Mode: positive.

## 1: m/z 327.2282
+++ (>50%) at m/z 114.0919 [C6H12NO+] 153.1279 [C10H17O+].
++ (10-50%) at m/z 130.0866 [C6H12NO2+] 140.0707 [C7H10NO2+] 158.0812 [C7H12NO3+] 170.1547 [C10H20NO+].
+ (<10%) at m/z 60.0449 [C2H6NO+] 69.0702 [C5H9+] 71.0497 86.0966 [C5H12N+] 87.0549 88.0217 93.0689 96.0810 [C6H10N+] 97.0644 [C6H9O+] 105.0771 109.1013 111.0821 115.0958 125.1331 [C9H17+] 135.1180 154.1301 157.0987 171.1625 239.1769 [C13H23N2O2+] 257.1852 309.2162 310.2230.
Which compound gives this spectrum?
Composition C17H31N2O4+; not identified further. Class: Carboxylic acids and derivatives. Estimated probability 0.96. Eluted at 7.4 min.

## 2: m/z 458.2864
+++ (>50%) at m/z 130.0502 [C5H8NO3+] 139.0760 [C8H11O2+] 150.0919 [C9H12NO+] 245.1499 [C11H21N2O4+] 440.2756 [C22H38N3O6+].
++ (10-50%) at m/z 109.1015 [C8H13+] 111.0810 [C7H11O+] 138.0921 [C8H12NO+] 151.0761 [C9H11O2+] 156.1029 [C8H14NO2+] 172.0611 [C7H10NO4+] 196.1341 [C11H18NO2+] 198.1128 [C10H16NO3+] 209.1291 [C11H17N2O2+] 210.1133 [C11H16NO3+] 214.1452 [C11H20NO3+] 228.1237 [C11H18NO4+] 246.1541 314.1719 [C14H24N3O5+] 441.2778 458.2862 [C22H40N3O7+ (precursor)].
+ (<10%) at m/z 60.0451 [C2H6NO+] 84.0813 [C5H10N+] 95.0866 [C7H11+] 100.0401 [C4H6NO2+] 121.0659 [C8H9O+] 153.1033 [C8H13N2O+] 189.0873 [C7H13N2O4+].
What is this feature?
Likely formula C22H39N3O7 ([M+H]+, ion C22H40N3O7+). Estimated probability 0.90. Eluted at 7.3 min.

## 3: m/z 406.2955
+++ (>50%) at m/z 353.2483 [C24H33O2+].
++ (10-50%) at m/z 145.1014 [C11H13+] 157.1015 [C12H13+] 197.1324 [C15H17+] 199.1487 [C15H19+] 243.1380 307.2420 [C23H31+] 335.2372 [C24H31O+] 354.2510 370.2750 [C24H36NO2+] 371.2590 [C24H35O3+] 389.2697 [C24H37O4+] 406.2958 [C24H40NO4+ (precursor)].
+ (<10%) at m/z 105.0700 [C8H9+] 107.0859 [C8H11+] 119.0861 [C9H11+] 131.0867 [C10H11+] 143.0860 [C11H11+] 147.1175 [C11H15+] 159.1177 [C12H15+] 169.1017 [C13H13+] 171.1168 [C13H15+] 183.1166 [C14H15+] 185.1325 [C14H17+] 213.1640 [C16H21+] 336.2414 352.2639 [C24H34NO+] 388.2851 [C24H38NO3+].
Which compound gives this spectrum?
Composition C24H40NO4+; not identified further. Class: Steroids and steroid derivatives. Estimated probability 1.00. Eluted at 7.3 min.

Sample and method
Source: Streptomyces sp. BRA-346
MS platform: ESI-qQTOF Impact II
Dose: 100 ug/ml
Medium: A1 medium
Treatment: ampicillin
Study: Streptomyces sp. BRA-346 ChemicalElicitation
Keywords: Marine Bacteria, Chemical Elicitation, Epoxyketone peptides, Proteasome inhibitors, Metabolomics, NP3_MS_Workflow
